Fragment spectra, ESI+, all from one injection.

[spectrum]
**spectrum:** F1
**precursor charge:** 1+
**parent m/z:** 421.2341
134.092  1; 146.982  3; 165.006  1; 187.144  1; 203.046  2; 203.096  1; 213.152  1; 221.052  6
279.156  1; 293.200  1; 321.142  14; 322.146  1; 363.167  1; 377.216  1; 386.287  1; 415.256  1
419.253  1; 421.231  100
Level 3: C18H39O7P | [M+Na]+ | Tri(butoxyethyl)phosphate or isomer | CCCCOCCOP(=O)(OCCOCCCC)OCCOCCCC. Belongs to Organic acids and derivatives / Organic phosphoric acids and derivatives. Observed at 6.2 min.
Peak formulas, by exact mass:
m/z 421.231 C18H39NaO7P+ (precursor)
m/z 321.142 C12H27NaO6P+
m/z 146.982 C2H5NaO4P+

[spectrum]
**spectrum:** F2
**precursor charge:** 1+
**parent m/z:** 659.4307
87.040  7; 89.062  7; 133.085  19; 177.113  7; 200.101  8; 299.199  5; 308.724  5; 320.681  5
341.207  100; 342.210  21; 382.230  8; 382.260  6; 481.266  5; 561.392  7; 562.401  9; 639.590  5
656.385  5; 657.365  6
The ion is C40H60NaO6+. This ion alone may not settle the call. Estimated probability 0.91. Observed at 5.9 min.

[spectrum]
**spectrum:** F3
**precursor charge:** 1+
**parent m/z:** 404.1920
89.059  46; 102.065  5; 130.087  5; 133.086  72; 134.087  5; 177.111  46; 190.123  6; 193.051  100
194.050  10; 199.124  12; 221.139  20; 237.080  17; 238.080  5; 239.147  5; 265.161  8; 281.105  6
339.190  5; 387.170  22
Likely formula C18H26O9 ([M+NH4]+, ion C18H30NO9+). Likely class: Benzene and substituted derivatives. Estimated probability 0.92. Observed at 3.3 min.
Peak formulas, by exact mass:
m/z 239.147 C10H23O6+
m/z 221.139 C10H21O5+
m/z 193.051 C10H9O4+
m/z 190.123 C12H16NO+
m/z 177.111 C8H17O4+
m/z 133.086 C6H13O3+
m/z 89.059 C4H9O2+
Possible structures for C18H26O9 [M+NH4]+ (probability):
O=C(O)c1ccccc1C(=O)OCCOCCOCCOCCOCCO (in silico), p=0.13
not listed, p=0.87

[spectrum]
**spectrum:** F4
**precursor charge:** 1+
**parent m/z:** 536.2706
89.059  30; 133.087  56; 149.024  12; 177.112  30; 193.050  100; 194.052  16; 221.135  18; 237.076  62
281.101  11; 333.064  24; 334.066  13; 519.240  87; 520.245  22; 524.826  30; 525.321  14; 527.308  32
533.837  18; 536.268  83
Likely formula C24H38O12 ([M+NH4]+, ion C24H42NO12+). Likely class: Benzene and substituted derivatives. Estimated probability 0.95. Observed at 3.5 min.
Peak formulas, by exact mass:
m/z 536.268 C24H42NO12+ (precursor)
m/z 519.240 C24H39O12+
m/z 281.101 C14H17O6+
m/z 237.076 C12H13O5+
m/z 193.050 C10H9O4+
m/z 177.112 C8H17O4+
m/z 149.024 C8H5O3+
m/z 133.087 C6H13O3+
m/z 89.059 C4H9O2+
Possible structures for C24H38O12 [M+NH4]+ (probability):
O=C(OCCOCCOCCOCCO)c1ccccc1C(=O)OCCOCCOCCOCCO, p=0.10
O=C(OCCOCCOCCOCCO)c1ccc(C(=O)OCCOCCOCCOCCO)cc1, p=0.05
not listed, p=0.85

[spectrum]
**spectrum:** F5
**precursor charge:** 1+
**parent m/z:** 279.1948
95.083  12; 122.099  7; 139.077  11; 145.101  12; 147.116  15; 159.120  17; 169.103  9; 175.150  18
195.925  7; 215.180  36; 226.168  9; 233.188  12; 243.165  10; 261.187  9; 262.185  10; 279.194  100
The ion is C17H27O3+. Estimated probability 0.97. Observed at 4.7 min.
Peak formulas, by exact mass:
m/z 279.194 C17H27O3+ (precursor)
m/z 261.187 C17H25O2+
m/z 233.188 C16H25O+
m/z 215.180 C16H23+
m/z 175.150 C13H19+
m/z 147.116 C11H15+
m/z 145.101 C11H13+
m/z 139.077 C8H11O2+
Possible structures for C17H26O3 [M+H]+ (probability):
CCC1CC(CC)C2C3OC(C4C(=O)OC(C)(C)C34)C12, p=0.14
CC1(C(=O)O)CCCC2(C)C3=C(CCC(O)C3)CCC12, p=0.04
not listed, p=0.82

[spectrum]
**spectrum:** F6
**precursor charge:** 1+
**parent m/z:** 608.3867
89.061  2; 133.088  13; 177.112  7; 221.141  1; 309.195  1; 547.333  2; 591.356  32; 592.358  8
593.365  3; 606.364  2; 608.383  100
The ion is C26H58NO14+. Likely class: Organooxygen compounds. Estimated probability 1.00. Observed at 2.9 min.
Peak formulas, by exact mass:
m/z 608.383 C26H58NO14+ (precursor)
m/z 591.356 C26H55O14+
m/z 547.333 C24H51O13+
m/z 177.112 C8H17O4+
m/z 89.061 C4H9O2+

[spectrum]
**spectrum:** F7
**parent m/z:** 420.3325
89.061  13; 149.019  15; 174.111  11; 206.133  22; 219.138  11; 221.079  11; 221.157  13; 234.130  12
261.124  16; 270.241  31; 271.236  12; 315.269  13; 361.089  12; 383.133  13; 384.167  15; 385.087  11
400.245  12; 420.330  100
No confident match or formula. Observed at 4.7 min.

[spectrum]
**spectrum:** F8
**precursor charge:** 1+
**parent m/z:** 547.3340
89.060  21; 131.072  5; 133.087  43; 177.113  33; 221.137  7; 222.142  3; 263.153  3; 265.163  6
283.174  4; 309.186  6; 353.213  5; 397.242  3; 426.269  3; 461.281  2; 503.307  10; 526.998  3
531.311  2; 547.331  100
The ion is C24H51O13+. Likely class: Organooxygen compounds. Estimated probability 0.99. Observed at 2.9 min.
Peak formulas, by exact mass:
m/z 547.331 C24H51O13+ (precursor)
m/z 503.307 C22H47O12+
m/z 397.242 C18H37O9+
m/z 353.213 C16H33O8+
m/z 283.174 C12H27O7+
m/z 265.163 C12H25O6+
m/z 221.137 C10H21O5+
m/z 177.113 C8H17O4+
m/z 133.087 C6H13O3+
m/z 131.072 C6H11O3+
m/z 89.060 C4H9O2+

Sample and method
Source: Homo sapiens
Acquired on: maXis
Preparation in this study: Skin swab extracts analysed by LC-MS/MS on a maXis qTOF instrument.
Run details: material: skin swab extract
Data set: skin swabs
